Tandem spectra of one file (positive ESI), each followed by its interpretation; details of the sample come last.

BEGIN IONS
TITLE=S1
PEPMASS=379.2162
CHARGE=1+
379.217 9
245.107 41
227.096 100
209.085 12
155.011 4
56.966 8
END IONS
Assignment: Unknown. tR 769 s.

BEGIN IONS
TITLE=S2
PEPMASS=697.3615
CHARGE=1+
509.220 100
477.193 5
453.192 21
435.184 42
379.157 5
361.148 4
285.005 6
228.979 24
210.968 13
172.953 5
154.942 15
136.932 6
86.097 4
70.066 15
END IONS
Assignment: Unassigned. tR 770 s.

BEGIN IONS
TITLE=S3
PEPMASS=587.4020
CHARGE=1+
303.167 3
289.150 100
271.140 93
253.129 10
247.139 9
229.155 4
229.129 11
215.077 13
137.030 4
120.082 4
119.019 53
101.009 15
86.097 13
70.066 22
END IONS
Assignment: No annotation. tR 771 s.

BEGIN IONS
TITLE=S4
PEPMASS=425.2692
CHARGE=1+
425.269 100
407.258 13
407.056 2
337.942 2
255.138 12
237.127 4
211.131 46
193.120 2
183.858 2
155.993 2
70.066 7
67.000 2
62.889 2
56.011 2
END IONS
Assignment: Unknown. tR 775 s.

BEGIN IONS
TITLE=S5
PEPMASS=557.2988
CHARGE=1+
436.967 2
387.207 2
369.196 13 C22H27NO4+•
360.193 28 C19H26N3O4+ (C10H15NO3 lost)
344.733 2
295.166 8 C15H23N2O4+
263.140 20 C14H19N2O3+
126.056 3
120.081 2
70.066 100 C4H8N+
END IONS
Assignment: Ion C29H41N4O7+, likely [M+H]+ of C29H40N4O7; structure open. Class: Polypeptides. Estimated probability 0.97. tR 776 s.

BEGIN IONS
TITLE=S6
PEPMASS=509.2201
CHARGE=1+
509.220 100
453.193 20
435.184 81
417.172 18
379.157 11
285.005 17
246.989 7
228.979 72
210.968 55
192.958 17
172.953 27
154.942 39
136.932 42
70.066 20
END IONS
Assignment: Unknown. tR 778 s.

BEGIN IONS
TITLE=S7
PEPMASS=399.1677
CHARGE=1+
294.124 16 C17H16N3O2+ (C3H7NO3 lost)
266.129 100 C16H16N3O+ (C4H7NO4 lost)
248.119 8 C16H14N3+ (C4H9NO5 lost)
213.066 12 C12H9N2O2+ (C8H14N2O3 lost)
185.072 8 C11H9N2O+
129.055 2
END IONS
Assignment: Ion C20H23N4O5+, likely [M+H]+ of C20H22N4O5; structure open. Estimated probability 1.00. tR 779 s.
Candidates for C20H22N4O5 [M+H]+, with the chance of each: CC(C)C(NC(=O)c1cc2c(cn1)[nH]c1ccccc12)C(=O)NC(CO)C(=O)O (in silico): 0.21; other: 0.79

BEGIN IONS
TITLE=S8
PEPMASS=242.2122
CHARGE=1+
242.212 66 C14H28NO2+ precursor
182.191 100 C12H24N+ (C2H4O2 lost)
165.164 18 C12H21+ (C2H7NO2 lost)
123.118 6 C9H15+ (C5H13NO2 lost)
109.102 32 C8H13+ (C6H15NO2 lost)
95.086 68 C7H11+ (C7H17NO2 lost)
83.086 14 C6H11+ (C8H17NO2 lost)
81.071 17 C6H9+ (C8H19NO2 lost)
69.071 3
67.055 11 C5H7+ (C9H21NO2 lost)
57.071 3
55.055 3
END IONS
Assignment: Ion C14H28NO2+, likely [M+H]+ of C14H27NO2; structure open. Estimated probability 0.85. tR 781 s.

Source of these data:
Species: Pseudomonas vranovensis
Mass spectrometer: Q Exactive
Preparation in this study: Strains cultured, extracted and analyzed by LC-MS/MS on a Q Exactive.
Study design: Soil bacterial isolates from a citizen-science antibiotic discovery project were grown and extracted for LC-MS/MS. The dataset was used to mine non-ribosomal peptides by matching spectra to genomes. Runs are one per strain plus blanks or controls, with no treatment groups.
Sample metadata: strain: T-26
Dataset: Tiny Earth JGI strains Batch 1
